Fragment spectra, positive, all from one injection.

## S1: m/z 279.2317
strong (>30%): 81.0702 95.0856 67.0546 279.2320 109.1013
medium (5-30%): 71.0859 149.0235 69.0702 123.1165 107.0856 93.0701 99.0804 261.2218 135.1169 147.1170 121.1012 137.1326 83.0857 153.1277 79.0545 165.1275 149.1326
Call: C18H32O3, seen as [M+H-H2O]+: FA 18:2;O. The places of the oxygens and of any double bond are not determined. It comes off at 409 s.
Peak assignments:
- 279.2320: precursor
- 261.2218: C18H29O+
- 165.1275: C11H17O+
- 153.1277: C10H17O+
- 149.1326: C11H17+
- 147.1170: C11H15+
- 137.1326: C10H17+
- 135.1169: C10H15+
- 123.1165: C9H15+
- 121.1012: C9H13+
- 109.1013: C8H13+
- 107.0856: C8H11+
- 99.0804: C6H11O+
- 95.0856: C7H11+
- 93.0701: C7H9+
- 83.0857: C6H11+
- 81.0702: C6H9+
- 79.0545: C6H7+
- 71.0859: C5H11+
- 69.0702: C5H9+
- 67.0546: C5H7+

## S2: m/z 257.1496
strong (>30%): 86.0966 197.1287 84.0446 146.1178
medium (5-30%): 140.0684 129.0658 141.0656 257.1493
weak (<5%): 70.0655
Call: Ion C12H21N2O4+, likely [M+H]+ of C12H20N2O4; structure open. Likely class: Carboxylic acids and derivatives. Confidence 0.71. It comes off at 127 s.
Ranked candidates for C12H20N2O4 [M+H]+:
- Pyroglutamylleucine methyl ester, COC(=O)C(CC(C)C)NC(=O)C1CCC(=O)N1, p=0.18
- something else, p=0.82
Peak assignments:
- 257.1493: precursor
- 197.1287: C10H17N2O2+
- 146.1178: C7H16NO2+
- 141.0656: C6H9N2O2+
- 129.0658: C5H9N2O2+
- 86.0966: C5H12N+
- 84.0446: C4H6NO+
- 70.0655: C4H8N+

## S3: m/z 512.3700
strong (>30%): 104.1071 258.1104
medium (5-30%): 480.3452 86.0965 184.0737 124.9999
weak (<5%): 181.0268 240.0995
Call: Ion C25H55NO7P+, likely [M+H]+ of C25H54NO7P; structure open. Likely class: Glycerophospholipids. Confidence 0.98. It comes off at 380 s.
Ranked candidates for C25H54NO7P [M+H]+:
- 1-O-(2-methoxyhexadecyl)-glycerol-3-phosphocholine, CCCCCCCCCCCCCCC(COCC(O)COP(=O)([O-])OCC[N+](C)(C)C)OC, p=0.23
- CCCCCCCCCCCCCCCC(OC)OCC(O)COP(=O)([O-])OCC[N+](C)(C)C (in silico), p=0.13
- something else, p=0.64
Peak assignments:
- 480.3452: C24H51NO6P+
- 258.1104: C8H21NO6P+
- 240.0995: C8H19NO5P+
- 184.0737: C5H15NO4P+
- 181.0268: C5H10O5P+
- 124.9999: C2H6O4P+
- 104.1071: C5H14NO+
- 86.0965: C5H12N+

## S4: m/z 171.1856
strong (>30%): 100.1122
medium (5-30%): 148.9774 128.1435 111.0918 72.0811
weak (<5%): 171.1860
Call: The ion is C10H23N2+. Confidence 0.98. It comes off at 706 s.
Peak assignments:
- 171.1860: precursor
- 128.1435: C8H18N+
- 100.1122: C6H14N+
- 72.0811: C4H10N+

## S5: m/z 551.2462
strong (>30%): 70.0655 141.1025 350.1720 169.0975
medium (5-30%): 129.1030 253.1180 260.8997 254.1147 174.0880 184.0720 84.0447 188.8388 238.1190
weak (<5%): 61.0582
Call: Ion C24H35N6O9+, likely [M+H]+ of C24H34N6O9; structure open. Likely class: Polypeptides. Confidence 0.97. It comes off at 44 s.
Peak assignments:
- 350.1720: C17H24N3O5+
- 254.1147: C11H16N3O4+
- 253.1180: C12H17N2O4+
- 238.1190: C11H16N3O3+
- 184.0720: C7H10N3O3+
- 174.0880: C6H12N3O3+
- 169.0975: C8H13N2O2+
- 141.1025: C7H13N2O+
- 129.1030: C6H13N2O+
- 84.0447: C4H6NO+
- 70.0655: C4H8N+

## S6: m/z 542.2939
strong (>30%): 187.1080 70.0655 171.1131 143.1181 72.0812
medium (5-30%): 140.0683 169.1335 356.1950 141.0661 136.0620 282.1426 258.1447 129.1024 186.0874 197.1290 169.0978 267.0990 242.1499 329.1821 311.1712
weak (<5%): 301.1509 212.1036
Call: Ion C23H40N7O8+, likely [M+H]+ of C23H39N7O8; structure open. Likely class: Polypeptides. Confidence 0.90. It comes off at 32 s.
Peak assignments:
- 356.1950: C17H28N2O6+•
- 329.1821: C14H25N4O5+
- 301.1509: C12H21N4O5+
- 258.1447: C11H20N3O4+
- 242.1499: C11H20N3O3+
- 212.1036: C9H14N3O3+
- 197.1290: C10H17N2O2+
- 187.1080: C8H15N2O3+
- 186.0874: C7H12N3O3+
- 171.1131: C8H15N2O2+
- 169.1335: C9H17N2O+
- 169.0978: C8H13N2O2+
- 143.1181: C7H15N2O+
- 141.0661: C6H9N2O2+
- 136.0620: C5H6N5+
- 129.1024: C6H13N2O+
- 72.0812: C4H10N+
- 70.0655: C4H8N+

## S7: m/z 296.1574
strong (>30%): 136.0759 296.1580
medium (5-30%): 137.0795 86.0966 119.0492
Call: Ion C12H23N3NaO4+, likely [M+Na]+ of C12H23N3O4; structure open. Likely class: Carboxylic acids and derivatives. This ion alone may not settle the call. Confidence 0.93. It comes off at 107 s.
Peak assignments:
- 296.1580: precursor
- 136.0759: C8H10NO+
- 119.0492: C8H7O+
- 86.0966: C5H12N+

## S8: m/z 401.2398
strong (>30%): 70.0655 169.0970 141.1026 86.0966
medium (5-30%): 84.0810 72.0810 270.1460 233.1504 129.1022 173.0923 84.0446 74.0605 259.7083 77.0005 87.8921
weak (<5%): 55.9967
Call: Ion C18H33N4O6+, likely [M+H]+ of C18H32N4O6; structure open. Likely class: Polypeptides. Confidence 0.97. It comes off at 82 s.
Ranked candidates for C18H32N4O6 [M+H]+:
- CC(C)CC(NC(=O)C1CCCN1C(=O)C(C)N)C(=O)NC(C(=O)O)C(C)O (in silico), p=0.12
- something else, p=0.88
Peak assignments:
- 270.1460: C12H20N3O4+
- 233.1504: C10H21N2O4+
- 173.0923: C7H13N2O3+
- 169.0970: C8H13N2O2+
- 141.1026: C7H13N2O+
- 129.1022: C6H13N2O+
- 86.0966: C5H12N+
- 84.0810: C5H10N+
- 84.0446: C4H6NO+
- 74.0605: C3H8NO+
- 72.0810: C4H10N+
- 70.0655: C4H8N+

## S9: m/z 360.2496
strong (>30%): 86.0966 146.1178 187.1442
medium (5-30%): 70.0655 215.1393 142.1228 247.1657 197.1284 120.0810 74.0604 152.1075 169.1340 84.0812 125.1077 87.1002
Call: Ion C17H34N3O5+, likely [M+H]+ of C17H33N3O5; structure open. Confidence 0.96. It comes off at 197 s.
Peak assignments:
- 247.1657: C11H23N2O4+
- 215.1393: C10H19N2O3+
- 197.1284: C10H17N2O2+
- 187.1442: C9H19N2O2+
- 169.1340: C9H17N2O+
- 152.1075: C9H14NO+
- 146.1178: C7H16NO2+
- 142.1228: C8H16NO+
- 125.1077: C7H13N2+
- 120.0810: C8H10N+
- 86.0966: C5H12N+
- 84.0812: C5H10N+
- 74.0604: C3H8NO+
- 70.0655: C4H8N+

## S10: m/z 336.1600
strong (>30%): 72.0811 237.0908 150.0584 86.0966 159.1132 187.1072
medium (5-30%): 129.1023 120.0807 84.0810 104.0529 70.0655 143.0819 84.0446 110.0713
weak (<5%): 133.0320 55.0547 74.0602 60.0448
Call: Ion C13H26N3O5S+, likely [M+H]+ of C13H25N3O5S; structure open. Confidence 0.98. It comes off at 51 s.
Ranked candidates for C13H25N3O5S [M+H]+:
- Val-Ser-Met, CSCCC(NC(=O)C(CO)NC(=O)C(N)C(C)C)C(=O)O, p=0.49
- something else, p=0.51
Peak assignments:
- 237.0908: C8H17N2O4S+
- 187.1072: C8H15N2O3+
- 159.1132: C7H15N2O2+
- 150.0584: C5H12NO2S+
- 143.0819: C6H11N2O2+
- 133.0320: C5H9O2S+
- 129.1023: C6H13N2O+
- 120.0807: C8H10N+
- 110.0713: C5H8N3+
- 104.0529: C4H10NS+
- 86.0966: C5H12N+
- 84.0810: C5H10N+
- 84.0446: C4H6NO+
- 74.0602: C3H8NO+
- 72.0811: C4H10N+
- 70.0655: C4H8N+
- 60.0448: C2H6NO+
- 55.0547: C4H7+

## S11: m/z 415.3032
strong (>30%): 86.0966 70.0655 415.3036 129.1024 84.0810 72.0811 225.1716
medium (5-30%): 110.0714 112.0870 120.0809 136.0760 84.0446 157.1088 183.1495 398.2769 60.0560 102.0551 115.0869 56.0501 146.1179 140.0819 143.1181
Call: Ion C19H39N6O4+, likely [M+H]+ of C19H38N6O4; structure open. Likely class: Polypeptides. Confidence 0.95. It comes off at 163 s.
Peak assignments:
- 415.3036: precursor
- 398.2769: C19H36N5O4+
- 225.1716: C11H21N4O+
- 183.1495: C10H19N2O+
- 157.1088: C6H13N4O+
- 146.1179: C7H16NO2+
- 143.1181: C7H15N2O+
- 140.0819: C6H10N3O+
- 136.0760: C8H10NO+
- 129.1024: C6H13N2O+
- 120.0809: C8H10N+
- 115.0869: C5H11N2O+
- 112.0870: C5H10N3+
- 110.0714: C5H8N3+
- 102.0551: C4H8NO2+
- 86.0966: C5H12N+
- 84.0810: C5H10N+
- 84.0446: C4H6NO+
- 72.0811: C4H10N+
- 70.0655: C4H8N+
- 56.0501: C3H6N+

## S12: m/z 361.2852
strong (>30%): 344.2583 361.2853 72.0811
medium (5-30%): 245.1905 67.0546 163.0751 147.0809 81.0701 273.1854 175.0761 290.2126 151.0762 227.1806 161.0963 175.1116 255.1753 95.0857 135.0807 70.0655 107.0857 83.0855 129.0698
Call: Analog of putrescine-C11:0 (CCCCCCCCCCC(=O)NCCCCN); mass difference +104.0262, +C7H4O. Formula C22H36N2O2, [M+H]+. Treat the relationship as a lead only. It comes off at 269 s.
Peak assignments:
- 361.2853: precursor
- 344.2583: C22H34NO2+
- 290.2126: C18H28NO2+
- 273.1854: C18H25O2+
- 175.1116: C12H15O+
- 161.0963: C11H13O+
- 95.0857: C7H11+
- 83.0855: C6H11+
- 81.0701: C6H9+
- 72.0811: C4H10N+
- 67.0546: C5H7+

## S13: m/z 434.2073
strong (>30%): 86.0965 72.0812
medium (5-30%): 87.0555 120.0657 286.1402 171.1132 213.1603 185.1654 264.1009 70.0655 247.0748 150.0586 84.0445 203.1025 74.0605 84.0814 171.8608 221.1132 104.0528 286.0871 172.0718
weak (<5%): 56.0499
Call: Ion C17H32N5O6S+, likely [M+H]+ of C17H31N5O6S; structure open. Likely class: Polypeptides. Confidence 0.95. It comes off at 77 s.
Ranked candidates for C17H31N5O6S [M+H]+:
- CSCCC(NC(=O)C(CC(N)=O)NC(=O)CNC(=O)C(N)CC(C)C)C(=O)O (in silico), p=0.08
- CCC(C)C(N)C(=O)NCC(=O)NC(CC(N)=O)C(=O)NC(CCSC)C(=O)O (in silico), p=0.03
- something else, p=0.89
Peak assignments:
- 286.1402: C12H20N3O5+
- 264.1009: C9H18N3O4S+
- 247.0748: C9H15N2O4S+
- 221.1132: C8H17N2O5+
- 213.1603: C11H21N2O2+
- 203.1025: C8H15N2O4+
- 185.1654: C10H21N2O+
- 172.0718: C6H10N3O3+
- 171.1132: C8H15N2O2+
- 150.0586: C5H12NO2S+
- 120.0657: C4H10NO3+
- 104.0528: C4H10NS+
- 87.0555: C3H7N2O+
- 86.0965: C5H12N+
- 84.0814: C5H10N+
- 84.0445: C4H6NO+
- 74.0605: C3H8NO+
- 72.0812: C4H10N+
- 70.0655: C4H8N+
- 56.0499: C3H6N+

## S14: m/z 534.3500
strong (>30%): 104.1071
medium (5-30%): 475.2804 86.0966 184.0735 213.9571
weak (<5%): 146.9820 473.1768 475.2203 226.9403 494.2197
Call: Ion C25H54NNaO7P+, likely [M+Na]+ of C25H54NO7P; structure open. Likely class: Glycerophospholipids. Confidence 0.94. It comes off at 379 s.
Ranked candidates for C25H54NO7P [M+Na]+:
- 1-O-(2-methoxyhexadecyl)-glycerol-3-phosphocholine, CCCCCCCCCCCCCCC(COCC(O)COP(=O)([O-])OCC[N+](C)(C)C)OC, p=0.30
- CCCCCCCCCCCCCCCC(C)(O)OCC(O)COP(=O)([O-])OCC[N+](C)(C)C, p=0.06
- CCCCCCCCCCCCCCC(O)COCC(COP(=O)([O-])OCC[N+](C)(C)C)OC, p=0.06
- something else, p=0.58
Peak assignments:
- 475.2804: C22H45NaO7P+
- 146.9820: C2H5NaO4P+
- 104.1071: C5H14NO+
- 86.0966: C5H12N+

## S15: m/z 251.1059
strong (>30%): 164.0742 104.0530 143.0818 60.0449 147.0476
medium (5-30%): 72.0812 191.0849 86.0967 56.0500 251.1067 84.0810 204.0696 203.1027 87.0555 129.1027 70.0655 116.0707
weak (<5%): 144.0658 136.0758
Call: Ion C9H19N2O4S+, likely [M+H]+ of C9H18N2O4S; structure open. Likely class: Carboxylic acids and derivatives. Confidence 0.99. It comes off at 36 s.
Ranked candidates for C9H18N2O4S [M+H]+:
- COC(=O)C(CCSC)NC(=O)C(N)CO (in silico), p=0.19
- something else, p=0.81
Peak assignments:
- 251.1067: precursor
- 204.0696: C8H14NO3S+
- 203.1027: C8H15N2O4+
- 191.0849: C7H15N2O2S+
- 164.0742: C6H14NO2S+
- 147.0476: C6H11O2S+
- 144.0658: C6H10NO3+
- 143.0818: C6H11N2O2+
- 136.0758: C8H10NO+
- 129.1027: C6H13N2O+
- 116.0707: C5H10NO2+
- 104.0530: C4H10NS+
- 87.0555: C3H7N2O+
- 86.0967: C5H12N+
- 84.0810: C5H10N+
- 72.0812: C4H10N+
- 70.0655: C4H8N+
- 60.0449: C2H6NO+
- 56.0500: C3H6N+

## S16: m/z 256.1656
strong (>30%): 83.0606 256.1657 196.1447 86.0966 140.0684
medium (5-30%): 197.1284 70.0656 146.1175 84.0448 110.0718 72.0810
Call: Tentative composition C12H22N3O3+. This ion alone may not settle the call. Confidence 0.81. It comes off at 108 s.
Peak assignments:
- 256.1657: precursor
- 197.1284: C10H17N2O2+
- 196.1447: C10H18N3O+
- 146.1175: C7H16NO2+
- 110.0718: C5H8N3+
- 86.0966: C5H12N+
- 84.0448: C4H6NO+
- 83.0606: C4H7N2+
- 72.0810: C4H10N+
- 70.0656: C4H8N+

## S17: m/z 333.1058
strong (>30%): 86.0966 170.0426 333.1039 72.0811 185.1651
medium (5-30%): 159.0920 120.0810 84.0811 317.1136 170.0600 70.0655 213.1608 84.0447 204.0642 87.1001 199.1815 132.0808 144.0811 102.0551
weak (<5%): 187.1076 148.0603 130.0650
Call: Ion C14H18N2NaO6+, likely [M+Na]+ of C14H18N2O6; structure open. Likely class: Carboxylic acids and derivatives. Confidence 0.90. It comes off at 48 s.
Peak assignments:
- 333.1039: precursor
- 204.0642: C9H11NNaO3+
- 187.1076: C8H15N2O3+
- 170.0600: C11H8NO+
- 170.0426: C5H9NNaO4+
- 159.0920: C10H11N2+
- 148.0603: C5H10NO4+
- 144.0811: C10H10N+
- 132.0808: C9H10N+
- 130.0650: C9H8N+
- 120.0810: C8H10N+
- 102.0551: C4H8NO2+
- 86.0966: C5H12N+
- 84.0811: C5H10N+
- 84.0447: C4H6NO+
- 72.0811: C4H10N+
- 70.0655: C4H8N+

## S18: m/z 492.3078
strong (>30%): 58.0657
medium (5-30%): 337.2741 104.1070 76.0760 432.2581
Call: Ion C24H47NO7P+, likely [M+H]+ of C24H46NO7P; structure open. Likely class: Glycerophospholipids. Confidence 0.94. It comes off at 363 s.
Ranked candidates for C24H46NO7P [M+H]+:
- CCCCCC=CCC=CCCCCCCCC(=O)OCC(O)COP(=O)(O)OCCNC (in silico), p=0.16
- CCCCCC=CCC=CCCCCCCCC(=O)OC(CO)COP(=O)(O)OCCNC (in silico), p=0.06
- something else, p=0.78
Peak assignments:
- 337.2741: C21H37O3+
- 104.1070: C5H14NO+
- 76.0760: C3H10NO+
- 58.0657: C3H8N+

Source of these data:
Species: Mus musculus
Acquired on: Q Exactive
Sample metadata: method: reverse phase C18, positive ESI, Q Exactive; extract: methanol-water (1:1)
Dataset: ABX 3D Mouse Plates 1-16
